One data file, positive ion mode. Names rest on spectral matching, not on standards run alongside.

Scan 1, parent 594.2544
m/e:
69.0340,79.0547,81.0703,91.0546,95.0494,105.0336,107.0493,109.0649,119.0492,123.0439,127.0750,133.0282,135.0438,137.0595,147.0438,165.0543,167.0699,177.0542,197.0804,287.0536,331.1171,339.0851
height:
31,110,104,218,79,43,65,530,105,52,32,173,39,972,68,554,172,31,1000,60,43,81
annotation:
-,C6H7+,C6H9+,C7H7+,C6H7O+,C7H5O+,C7H7O+,C7H9O+,C8H7O+,C7H7O2+,-,C8H5O2+,-,C8H9O2+,C9H7O2+,C9H9O3+,C9H11O3+,-,C10H13O4+,-,C18H19O6+,-
Call: C29H40NO12+; most likely C29H36O12 as [M+NH4]+. No structure assigned. (p = 0.96). CE 27.5.

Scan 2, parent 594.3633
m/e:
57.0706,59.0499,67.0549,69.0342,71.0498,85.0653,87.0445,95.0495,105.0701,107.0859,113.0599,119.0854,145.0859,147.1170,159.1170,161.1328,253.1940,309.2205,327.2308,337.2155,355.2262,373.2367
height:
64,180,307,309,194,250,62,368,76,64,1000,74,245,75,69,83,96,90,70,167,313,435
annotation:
-,C3H7O+,C5H7+,C4H5O+,C4H7O+,C5H9O+,C4H7O2+,C6H7O+,C8H9+,-,C6H9O2+,C9H11+,C7H13O3+,-,-,-,-,C22H29O+,-,-,C23H31O3+,C23H33O4+
Call: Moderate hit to Oleandrin, C1(OC2CCC3(C)C(CCC4C3CCC3(C)C(C5=CC(=O)OC5)C(OC(C)=O)CC43O)C2)CC(OC)C(O)C(C)O1; C32H48O9 as [M+NH4]+. The formula is firmer than the structure. CE 27.5.

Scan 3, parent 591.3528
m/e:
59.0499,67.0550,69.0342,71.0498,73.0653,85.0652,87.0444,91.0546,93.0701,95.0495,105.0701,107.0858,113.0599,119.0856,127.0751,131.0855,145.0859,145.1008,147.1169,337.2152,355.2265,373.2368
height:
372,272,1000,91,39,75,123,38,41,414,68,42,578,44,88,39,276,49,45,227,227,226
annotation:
C3H7O+,C5H7+,C4H5O+,C4H7O+,-,C5H9O+,C4H7O2+,-,C7H9+,C6H7O+,C8H9+,C8H11+,C6H9O2+,C9H11+,C7H11O2+,-,C7H13O3+,C11H13+,C11H15+,-,C23H31O3+,C23H33O4+
Call: C33H51O9+; most likely C33H50O9 as [M+H]+. No structure assigned. (p = 0.98). CE 27.5.
Possible structures for C33H50O9 [M+H]+ (probability): CCC(=O)OC1CC2(O)C3CCC4CC(OC5CC(OC)C(O)C(C)O5)CCC4(C)C3CCC2(C)C1C1=CC(=O)OC1 (in silico) (0.19); other (0.81)

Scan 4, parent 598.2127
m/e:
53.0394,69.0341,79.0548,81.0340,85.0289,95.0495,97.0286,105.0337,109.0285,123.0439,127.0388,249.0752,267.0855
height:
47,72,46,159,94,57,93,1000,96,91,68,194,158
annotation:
C4H5+,C4H5O+,C6H7+,C5H5O+,C4H5O2+,C6H7O+,C5H5O2+,C7H5O+,C6H5O2+,C7H7O2+,C6H7O3+,C13H13O5+,-
Call: Level 3: C27H32O14 | [M+NH4]+ | O=C(OCC1OC(Oc2ccc(O)cc2COC(=O)C2(O)C(O)CCC(O)C2O)C(O)C(O)C1O)c1ccccc1 or isomer. CE 27.5.

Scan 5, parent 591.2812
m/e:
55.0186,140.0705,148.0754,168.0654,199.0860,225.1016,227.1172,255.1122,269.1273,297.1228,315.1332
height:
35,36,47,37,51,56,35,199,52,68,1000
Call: No confident match or formula. CE 27.5.

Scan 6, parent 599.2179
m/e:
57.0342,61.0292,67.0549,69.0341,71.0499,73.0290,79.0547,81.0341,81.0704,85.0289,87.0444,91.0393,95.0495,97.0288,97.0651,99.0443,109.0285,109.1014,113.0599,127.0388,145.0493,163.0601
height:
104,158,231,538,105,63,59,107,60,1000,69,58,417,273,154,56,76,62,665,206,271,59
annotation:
C3H5O+,C2H5O2+,C5H7+,C4H5O+,C4H7O+,C3H5O2+,C6H7+,C5H5O+,C6H9+,C4H5O2+,C4H7O2+,C3H7O3+,C6H7O+,C5H5O2+,C6H9O+,C5H7O2+,C6H5O2+,C8H13+,C6H9O2+,C6H7O3+,C6H9O4+,C6H11O5+
Call: Ion formula C24H39O17+; adduct and structure open. (p = 0.91). CE 27.5.

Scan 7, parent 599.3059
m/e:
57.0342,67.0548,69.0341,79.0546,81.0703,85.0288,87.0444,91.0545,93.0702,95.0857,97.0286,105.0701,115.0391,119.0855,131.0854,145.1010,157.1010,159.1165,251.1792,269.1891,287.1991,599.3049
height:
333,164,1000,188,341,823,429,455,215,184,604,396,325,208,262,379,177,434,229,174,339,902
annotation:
C3H5O+,C5H7+,C4H5O+,C6H7+,C6H9+,C4H5O2+,C4H7O2+,C7H7+,C7H9+,C7H11+,C5H5O2+,C8H9+,C5H7O3+,C9H11+,C10H11+,C11H13+,C12H13+,C12H15+,C19H23+,-,-,C30H47O12+ (precursor)
Call: Ion formula C30H47O12+; adduct and structure open. (p = 1.00). CE 27.5.

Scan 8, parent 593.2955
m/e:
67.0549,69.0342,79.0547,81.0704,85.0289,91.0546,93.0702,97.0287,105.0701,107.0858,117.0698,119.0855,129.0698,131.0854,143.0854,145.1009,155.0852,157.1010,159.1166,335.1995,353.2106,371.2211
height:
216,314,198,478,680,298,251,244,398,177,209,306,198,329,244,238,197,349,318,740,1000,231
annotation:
C5H7+,C4H5O+,C6H7+,C6H9+,C4H5O2+,C7H7+,C7H9+,C5H5O2+,C8H9+,C8H11+,C9H9+,C9H11+,C10H9+,C10H11+,C11H11+,C11H13+,C12H11+,C12H13+,C12H15+,-,C23H29O3+,C23H31O4+
Call: Ion formula C31H45O11+; adduct and structure open. (p = 0.91). CE 27.5.

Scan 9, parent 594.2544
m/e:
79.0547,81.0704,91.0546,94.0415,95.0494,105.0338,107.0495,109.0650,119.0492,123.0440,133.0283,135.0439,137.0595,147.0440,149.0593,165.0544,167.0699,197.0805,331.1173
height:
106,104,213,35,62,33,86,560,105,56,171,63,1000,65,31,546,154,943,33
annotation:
C6H7+,C6H9+,C7H7+,-,C6H7O+,-,C7H7O+,C7H9O+,C8H7O+,C7H7O2+,C8H5O2+,C8H7O2+,C8H9O2+,C9H7O2+,-,C9H9O3+,C9H11O3+,C10H13O4+,-
Call: C29H40NO12+; most likely C29H36O12 as [M+NH4]+. No structure assigned. (p = 0.97). CE 27.5.

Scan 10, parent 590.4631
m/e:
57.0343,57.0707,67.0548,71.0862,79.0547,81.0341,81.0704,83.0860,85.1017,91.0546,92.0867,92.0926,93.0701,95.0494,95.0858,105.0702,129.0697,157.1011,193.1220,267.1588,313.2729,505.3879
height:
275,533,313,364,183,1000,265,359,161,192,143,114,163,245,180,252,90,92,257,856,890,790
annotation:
C3H5O+,C4H9+,C5H7+,C5H11+,C6H7+,C5H5O+,C6H9+,C6H11+,C6H13+,C7H7+,-,-,C7H9+,C6H7O+,C7H11+,C8H9+,C10H9+,C12H13+,C12H17O2+,C15H23O4+,C19H37O3+,C31H53O5+ (loss of CH11NO3)
Call: C32H64NO8+; most likely C32H60O8 as [M+NH4]+. No structure assigned. (p = 0.93). CE 27.5.

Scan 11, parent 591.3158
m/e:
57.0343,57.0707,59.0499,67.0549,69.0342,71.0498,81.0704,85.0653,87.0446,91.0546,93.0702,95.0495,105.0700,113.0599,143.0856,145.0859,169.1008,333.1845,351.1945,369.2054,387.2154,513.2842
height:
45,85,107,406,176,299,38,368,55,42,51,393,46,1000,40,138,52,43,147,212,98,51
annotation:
C3H5O+,C4H9+,C3H7O+,C5H7+,C4H5O+,C4H7O+,-,C5H9O+,C4H7O2+,C7H7+,C7H9+,C6H7O+,C8H9+,C6H9O2+,C11H11+,C7H13O3+,C13H13+,-,C23H27O3+,C23H29O4+,-,C30H41O7+ (loss of C2H6O3)
Call: C32H47O10+; most likely C32H46O10 as [M+H]+. No structure assigned. Class: Steroids and steroid derivatives. (p = 0.94). CE 27.5.

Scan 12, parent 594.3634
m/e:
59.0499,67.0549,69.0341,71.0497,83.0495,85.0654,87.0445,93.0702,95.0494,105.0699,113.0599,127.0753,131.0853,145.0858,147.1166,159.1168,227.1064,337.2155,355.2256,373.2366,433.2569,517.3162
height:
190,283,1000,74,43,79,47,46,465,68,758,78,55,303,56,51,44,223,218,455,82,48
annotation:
C3H7O+,C5H7+,C4H5O+,C4H7O+,C5H7O+,C5H9O+,C4H7O2+,-,C6H7O+,C8H9+,C6H9O2+,C7H11O2+,-,C7H13O3+ (*C1CC(OC)C(O)C(C)O1),-,-,-,-,-,C23H33O4+,-,C30H45O7+ (loss of C2H7NO2)
Call: C32H48O9, seen as [M+NH4]+. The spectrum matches Oleandrin, COC1CC(OC2CCC3(C)C(CCC4C3CCC3(C)C(C5=CC(=O)OC5)C(OC(C)=O)CC43O)C2)OC(C)C1O (MSI level 2). CE 27.5.

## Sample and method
Species named by the depositors: Crataegus pinnatifida
Mass spectrometer: Q Exactive
Data set: Reference metabolome of Crataegus pinnatifida, several tissues, redundant spectra removed
